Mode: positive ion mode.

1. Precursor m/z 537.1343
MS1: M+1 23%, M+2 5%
MZ=362.1059|INT=8
MZ=361.1027|INT=40 = C17H17N2O7+
MZ=344.0956|INT=17
MZ=343.0922|INT=100 = C17H15N2O6+
MZ=282.0760|INT=12 = C16H12NO4+
MZ=267.0889|INT=18
MZ=251.0579|INT=18
MZ=223.0604|INT=4
MZ=222.0553|INT=14 = C14H8NO2+
Result: C23H25N2O13+; most likely C23H24N2O13 as [M+H]+. No structure assigned. Likely class: Organooxygen compounds. Confidence 0.94. Elutes at 357 s. Collision energy 15.
Chance of each structure for C23H24N2O13 [M+H]+: COC(=O)c1c(C)nc(COC2OC(C(=O)O)C(O)C(O)C2O)c(C(=O)OC)c1-c1ccccc1[N+](=O)[O-] (in silico) 0.11; something else 0.89

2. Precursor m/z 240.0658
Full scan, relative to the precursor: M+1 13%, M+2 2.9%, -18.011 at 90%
MZ=240.0658|INT=100 = C14H10NO3+ precursor
MZ=222.0532|INT=5 = C14H8NO2+
MZ=197.0814|INT=5
MZ=196.0763|INT=30 = C13H10NO+
MZ=196.0673|INT=4
MZ=195.0630|INT=5
MZ=194.0599|INT=37 = C13H8NO+
MZ=180.0455|INT=2
MZ=170.0608|INT=2 = C11H8NO+
MZ=167.1145|INT=2
MZ=167.0721|INT=8
MZ=167.0656|INT=3
MZ=167.0509|INT=3
MZ=166.0652|INT=36 = C12H8N+
MZ=165.0689|INT=2 = C13H9+
MZ=159.0810|INT=2
MZ=154.0613|INT=2
MZ=153.0582|INT=2
MZ=151.8762|INT=2
MZ=145.0671|INT=2
MZ=142.0739|INT=3
MZ=141.0722|INT=7
MZ=141.0674|INT=5
MZ=141.0620|INT=3
MZ=140.0505|INT=15 = C10H6N+
MZ=139.0549|INT=29 = C11H7+
MZ=138.0404|INT=2
MZ=128.0622|INT=2
MZ=127.0539|INT=8 = C10H7+
MZ=124.0188|INT=2
MZ=115.0547|INT=9 = C9H7+
MZ=113.0411|INT=4
Result: Composition C14H10NO3+; not identified further. Confidence 0.99. Elutes at 217 s. Collision energy 15.

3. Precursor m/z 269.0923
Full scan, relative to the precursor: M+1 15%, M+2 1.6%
MZ=269.0919|INT=100 = C15H13N2O3+ precursor
MZ=238.0686|INT=7
MZ=237.0662|INT=51 = C14H9N2O2+
MZ=219.0559|INT=15
MZ=210.0762|INT=11
MZ=209.0709|INT=44 = C13H9N2O+
MZ=208.0631|INT=16
MZ=195.0556|INT=4 = C12H7N2O+
MZ=192.0648|INT=11
MZ=191.0605|INT=57 = C13H7N2+
MZ=182.0813|INT=3
MZ=182.0612|INT=3 = C12H8NO+
MZ=181.0764|INT=19 = C12H9N2+
MZ=180.0690|INT=2
MZ=177.0456|INT=3
MZ=167.0728|INT=12
MZ=166.0652|INT=10 = C12H8N+
MZ=165.0533|INT=5
MZ=165.0446|INT=3
MZ=164.0501|INT=26
MZ=155.0694|INT=4
MZ=154.0657|INT=30 = C11H8N+
MZ=153.0583|INT=3
MZ=140.0502|INT=4 = C10H6N+
MZ=139.0544|INT=8 = C11H7+
MZ=127.0549|INT=7 = C10H7+
Result: C15H13N2O3+; most likely C15H12N2O3 as [M+H]+. No structure assigned. Confidence 0.99. Elutes at 280 s. Collision energy 15.

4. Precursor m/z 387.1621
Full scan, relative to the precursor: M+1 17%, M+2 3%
MZ=387.1616|INT=56 = C16H28NaO9+ precursor
MZ=212.1351|INT=9
MZ=211.1310|INT=100 = C10H20NaO3+
MZ=193.1200|INT=5 = C10H18NaO2+
Result: C16H28NaO9+; most likely C16H28O9 as [M+Na]+. No structure assigned. Confidence 0.98. Elutes at 198 s. Collision energy 15.

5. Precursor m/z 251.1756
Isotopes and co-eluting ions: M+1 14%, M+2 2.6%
MZ=251.1753|INT=25 = C14H23N2O2+ precursor
MZ=180.0830|INT=5
MZ=166.0139|INT=4
MZ=164.1068|INT=18 = C10H14NO+
MZ=148.0771|INT=39 = C9H10NO+
MZ=146.0974|INT=9 = C10H12N+
MZ=145.0992|INT=6
MZ=134.0967|INT=14 = C9H12N+
MZ=133.0530|INT=13
MZ=131.0732|INT=6
MZ=130.0866|INT=8
MZ=123.1004|INT=5
MZ=122.0978|INT=29 = C8H12N+
MZ=121.0837|INT=8
MZ=120.0811|INT=100 = C8H10N+
MZ=118.0654|INT=12 = C8H8N+
MZ=107.0739|INT=8
MZ=107.0487|INT=4
MZ=106.0740|INT=5
MZ=106.0659|INT=6
MZ=105.0699|INT=34
Result: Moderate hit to Lidocaine-N-Oxide, CC[N+]([O-])(CC)CC(=O)Nc1c(C)cccc1C; C14H22N2O2 as [M+H]+. The formula is firmer than the structure. Elutes at 190 s. Collision energy 15.

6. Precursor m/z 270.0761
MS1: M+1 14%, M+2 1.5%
MZ=270.0767|INT=100 = C15H12NO4+ precursor
MZ=254.0707|INT=3
MZ=253.0665|INT=3
MZ=252.0663|INT=14 = C15H10NO3+
MZ=238.0494|INT=2 = C14H8NO3+
MZ=227.0886|INT=3
MZ=226.0864|INT=36 = C14H12NO2+
MZ=225.0791|INT=3
MZ=224.0715|INT=9 = C14H10NO2+
MZ=211.0667|INT=2
MZ=211.0585|INT=2
MZ=199.0954|INT=4
MZ=198.0928|INT=12 = C13H12NO+
MZ=197.0822|INT=3
MZ=196.0766|INT=7 = C13H10NO+
MZ=190.0649|INT=2 = C14H8N+
MZ=181.0850|INT=2
MZ=180.0838|INT=2
MZ=169.0669|INT=3
MZ=168.0823|INT=4 = C12H10N+
MZ=167.0710|INT=5
MZ=157.0650|INT=2 = C11H9O+
MZ=156.0573|INT=2
MZ=155.0747|INT=2
MZ=155.0499|INT=2 = C11H7O+
MZ=154.0750|INT=2
MZ=154.0657|INT=3 = C11H8N+
MZ=153.0701|INT=5 = C12H9+
MZ=152.0621|INT=3
MZ=145.0671|INT=2
MZ=141.0679|INT=4
MZ=141.0573|INT=2
MZ=129.0690|INT=5 = C10H9+
MZ=128.0633|INT=10
MZ=127.0550|INT=5 = C10H7+
MZ=115.0555|INT=3 = C9H7+
Result: C15H12NO4+; most likely C15H11NO4 as [M+H]+. No structure assigned. Confidence 0.94. Elutes at 183 s. Collision energy 15.
Chance of each structure for C15H11NO4 [M+H]+: 2,4-dimethyl-5-oxochromeno[3,4-c]pyridine-1-carboxylic acid, Cc1nc(C)c2c(=O)oc3ccccc3c2c1C(=O)O 0.21; something else 0.79

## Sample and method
Instrument: Waters SYNAPT G2-S
